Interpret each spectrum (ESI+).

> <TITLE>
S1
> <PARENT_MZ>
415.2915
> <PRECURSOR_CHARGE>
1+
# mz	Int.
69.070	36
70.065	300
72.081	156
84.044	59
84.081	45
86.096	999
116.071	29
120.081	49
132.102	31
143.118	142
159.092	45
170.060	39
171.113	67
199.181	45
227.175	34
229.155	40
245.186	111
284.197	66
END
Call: Likely formula C20H38N4O5 ([M+H]+, ion C20H39N4O5+). RT 2.4 min.
Peak assignments: 70.065 C4H8N+; 72.081 C4H10N+; 84.044 C4H6NO+; 84.081 C5H10N+; 86.096 C5H12N+; 120.081 C8H10N+; 143.118 C7H15N2O+; 159.092 C10H11N2+; 171.113 C8H15N2O2+; 199.181 C11H23N2O+; 245.186 C12H25N2O3+; 284.197 C14H26N3O3+

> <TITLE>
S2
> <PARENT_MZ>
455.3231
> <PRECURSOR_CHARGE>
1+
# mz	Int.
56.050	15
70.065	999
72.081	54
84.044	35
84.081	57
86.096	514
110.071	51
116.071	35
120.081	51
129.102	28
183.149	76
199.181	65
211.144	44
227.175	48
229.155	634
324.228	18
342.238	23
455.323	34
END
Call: Ion formula C23H43N4O5+; adduct and structure open. Likely class: Polypeptides. RT 2.4 min.
Peak assignments: 70.065 C4H8N+; 72.081 C4H10N+; 84.081 C5H10N+; 86.096 C5H12N+; 110.071 C5H8N3+; 120.081 C8H10N+; 183.149 C10H19N2O+; 199.181 C11H23N2O+; 211.144 C11H19N2O2+; 227.175 C12H23N2O2+; 229.155 C11H21N2O3+; 455.323 C23H43N4O5+ precursor

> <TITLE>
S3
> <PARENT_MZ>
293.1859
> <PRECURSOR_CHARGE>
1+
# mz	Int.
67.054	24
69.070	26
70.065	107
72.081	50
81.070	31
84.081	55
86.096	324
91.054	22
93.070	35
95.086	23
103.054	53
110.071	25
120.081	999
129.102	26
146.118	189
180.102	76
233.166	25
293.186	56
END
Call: Level 3: related to the [M+H]+ ion of H-Leu-Phe-OH, CC(C)CC(N)C(=O)NC(Cc1ccccc1)C(=O)O, with +CH2 (+14.0157 Da). So [M+H]+ of C16H24N2O3. The formula is firmer than the structure. RT 2.4 min.
Peak assignments: 69.070 C5H9+; 84.081 C5H10N+; 86.096 C5H12N+; 103.054 C8H7+; 120.081 C8H10N+; 180.102 C10H14NO2+; 293.186 C16H25N2O3+ precursor

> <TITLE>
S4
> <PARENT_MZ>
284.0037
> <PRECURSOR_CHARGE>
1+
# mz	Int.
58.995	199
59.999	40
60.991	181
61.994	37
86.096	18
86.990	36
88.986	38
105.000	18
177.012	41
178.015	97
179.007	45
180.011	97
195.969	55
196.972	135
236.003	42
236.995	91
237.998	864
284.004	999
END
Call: Unknown. RT 2.4 min.

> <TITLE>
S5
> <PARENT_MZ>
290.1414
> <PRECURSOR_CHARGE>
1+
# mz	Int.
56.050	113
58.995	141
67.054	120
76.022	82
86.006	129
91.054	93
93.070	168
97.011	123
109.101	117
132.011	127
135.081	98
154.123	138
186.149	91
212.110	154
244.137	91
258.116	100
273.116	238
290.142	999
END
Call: Likely formula C13H23NO4S ([M+H]+, ion C13H24NO4S+). RT 2.4 min.
Peak assignments: 56.050 C3H6N+; 58.995 C2H3S+; 67.054 C5H7+; 76.022 C2H6NS+; 86.006 C3H4NS+; 91.054 C7H7+; 93.070 C7H9+; 97.011 C5H5S+; 109.101 C8H13+; 132.011 C4H6NO2S+; 135.081 C9H11O+; 154.123 C9H16NO+; 186.149 C10H20NO2+; 212.110 C11H18NOS+; 244.137 C12H22NO2S+; 258.116 C12H20NO3S+; 273.116 C13H21O4S+; 290.142 C13H24NO4S+ precursor
Chance of each structure for C13H23NO4S [M+H]+: COC(=O)CCCCCCCC1NC(C(=O)O)CS1 (in silico), p=0.19; not listed, p=0.81

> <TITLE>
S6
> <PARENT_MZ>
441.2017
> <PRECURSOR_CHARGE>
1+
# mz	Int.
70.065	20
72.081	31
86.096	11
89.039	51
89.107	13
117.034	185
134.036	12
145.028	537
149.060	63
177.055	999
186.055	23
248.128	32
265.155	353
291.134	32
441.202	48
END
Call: Tentative: Diferuloyl putrescine (C24H28N2O6, [M+H]+), COc1cc(C=CC(=O)NCCCCNC(=O)C=Cc2ccc(O)c(OC)c2)ccc1O, or a close isomer. RT 2.5 min.
Peak assignments: 117.034 C8H5O+; 145.028 C9H5O2+; 149.060 C9H9O2+; 177.055 C10H9O3+; 248.128 C14H18NO3+; 265.155 C14H21N2O3+; 291.134 C15H19N2O4+; 441.202 C24H29N2O6+ precursor

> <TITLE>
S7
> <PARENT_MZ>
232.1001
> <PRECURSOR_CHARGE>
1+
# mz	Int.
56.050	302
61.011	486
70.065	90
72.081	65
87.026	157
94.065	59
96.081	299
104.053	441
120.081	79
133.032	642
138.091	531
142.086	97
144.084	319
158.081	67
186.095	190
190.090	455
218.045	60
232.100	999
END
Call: Ion formula C10H18NO3S+; adduct and structure open. Likely class: Carboxylic acids and derivatives. RT 2.5 min.
Peak assignments: 56.050 C3H6N+; 61.011 C2H5S+; 70.065 C4H8N+; 72.081 C4H10N+; 87.026 C4H7S+; 94.065 C6H8N+; 96.081 C6H10N+; 104.053 C4H10NS+; 120.081 C8H10N+; 133.032 C5H9O2S+; 138.091 C8H12NO+; 142.086 C7H12NO2+; 144.084 C7H14NS+; 158.081 C7H12NO3+; 186.095 C9H16NOS+; 190.090 C8H16NO2S+; 232.100 C10H18NO3S+ precursor
Chance of each structure for C10H17NO3S [M+H]+: CSCCC(NC(C)=CC(C)=O)C(=O)O (in silico), p=0.17; not listed, p=0.83

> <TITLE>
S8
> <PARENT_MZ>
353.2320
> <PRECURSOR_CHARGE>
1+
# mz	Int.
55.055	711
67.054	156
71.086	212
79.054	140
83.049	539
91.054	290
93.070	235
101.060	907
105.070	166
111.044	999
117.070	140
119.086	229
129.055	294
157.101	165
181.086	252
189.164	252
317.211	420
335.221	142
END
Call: Ion formula C20H33O5+; adduct and structure open. RT 2.5 min.
Peak assignments: 55.055 C4H7+; 67.054 C5H7+; 71.086 C5H11+; 79.054 C6H7+; 83.049 C5H7O+; 91.054 C7H7+; 93.070 C7H9+; 101.060 C5H9O2+; 105.070 C8H9+; 111.044 C6H7O2+; 117.070 C9H9+; 119.086 C9H11+; 129.055 C6H9O3+; 157.101 C12H13+; 181.086 C10H13O3+; 189.164 C14H21+; 317.211 C20H29O3+; 335.221 C20H31O4+

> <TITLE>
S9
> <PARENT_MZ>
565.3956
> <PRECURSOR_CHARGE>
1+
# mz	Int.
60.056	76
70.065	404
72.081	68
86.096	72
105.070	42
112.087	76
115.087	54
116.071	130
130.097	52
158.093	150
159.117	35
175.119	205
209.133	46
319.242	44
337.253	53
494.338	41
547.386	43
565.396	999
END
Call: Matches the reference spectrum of Arg-CA. Formula C30H52N4O6, ion [M+H]+, structure C(CC(=O)NC(CCCN=C(N)N)C(=O)O)C(C)C1CCC2C3C(O)CC4CC(O)CCC4(C)C3CC(O)C12C. RT 2.5 min.
Peak assignments: 70.065 C4H8N+; 72.081 C4H10N+; 105.070 C8H9+; 112.087 C5H10N3+; 115.087 C5H11N2O+; 116.071 C5H10NO2+; 130.097 C5H12N3O+; 158.093 C6H12N3O2+; 159.117 C12H15+; 175.119 C6H15N4O2+; 209.133 C16H17+; 494.338 C30H44N3O3+; 547.386 C30H51N4O5+; 565.396 C30H53N4O6+ precursor

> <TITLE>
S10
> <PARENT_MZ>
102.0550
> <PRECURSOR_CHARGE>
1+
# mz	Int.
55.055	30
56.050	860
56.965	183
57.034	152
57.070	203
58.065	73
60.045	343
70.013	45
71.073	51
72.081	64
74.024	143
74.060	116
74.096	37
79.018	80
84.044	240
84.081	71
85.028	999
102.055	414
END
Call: Ion formula C4H8NO2+; adduct and structure open. Possibly formed in the source. RT 2.5 min.
Peak assignments: 56.050 C3H6N+; 57.034 C3H5O+; 58.065 C3H8N+; 60.045 C2H6NO+; 74.024 C2H4NO2+; 74.060 C3H8NO+; 84.044 C4H6NO+; 85.028 C4H5O2+; 102.055 C4H8NO2+ precursor

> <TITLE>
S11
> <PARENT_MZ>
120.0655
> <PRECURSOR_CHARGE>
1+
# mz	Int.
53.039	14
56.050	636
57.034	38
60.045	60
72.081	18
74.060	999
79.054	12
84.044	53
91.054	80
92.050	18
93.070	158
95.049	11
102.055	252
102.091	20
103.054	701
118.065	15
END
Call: Likely formula C4H9NO3 ([M+H]+, ion C4H10NO3+). Likely class: Carboxylic acids and derivatives. RT 2.5 min.
Peak assignments: 56.050 C3H6N+; 60.045 C2H6NO+; 74.060 C3H8NO+; 84.044 C4H6NO+; 102.055 C4H8NO2+
Chance of each structure for C4H9NO3 [M+H]+: threonine, CC(O)C(N)C(=O)O, p=0.43; O=C(O)CNCCO, p=0.07; not listed, p=0.50

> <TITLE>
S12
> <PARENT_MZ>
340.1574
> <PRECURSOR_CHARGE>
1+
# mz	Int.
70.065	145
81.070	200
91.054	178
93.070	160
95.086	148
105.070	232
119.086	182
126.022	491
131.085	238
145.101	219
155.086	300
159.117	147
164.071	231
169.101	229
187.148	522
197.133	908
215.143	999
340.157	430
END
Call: Ion formula C17H26NO4S+; adduct and structure open. RT 2.5 min.
Peak assignments: 70.065 C4H8N+; 81.070 C6H9+; 91.054 C7H7+; 93.070 C7H9+; 95.086 C7H11+; 105.070 C8H9+; 119.086 C9H11+; 126.022 C2H8NO3S+; 131.085 C10H11+; 145.101 C11H13+; 155.086 C12H11+; 159.117 C12H15+; 164.071 C9H10NO2+; 169.101 C13H13+; 187.148 C14H19+; 197.133 C15H17+; 215.143 C15H19O+; 340.157 C17H26NO4S+ precursor

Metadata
Organism: Mus musculus
MS platform: Q Exactive
Study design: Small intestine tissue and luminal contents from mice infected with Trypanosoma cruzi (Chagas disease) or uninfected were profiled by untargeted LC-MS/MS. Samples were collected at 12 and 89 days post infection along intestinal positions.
Setting: jejunum
Material: small intestine tissue
Method: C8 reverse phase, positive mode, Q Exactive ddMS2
Health: Chagas disease
Distance from anus: 25 cm
Treatment: Trypanosoma cruzi infection
Time: 89 days post infection
Title: Mice GIMap Small-Intestine Positive
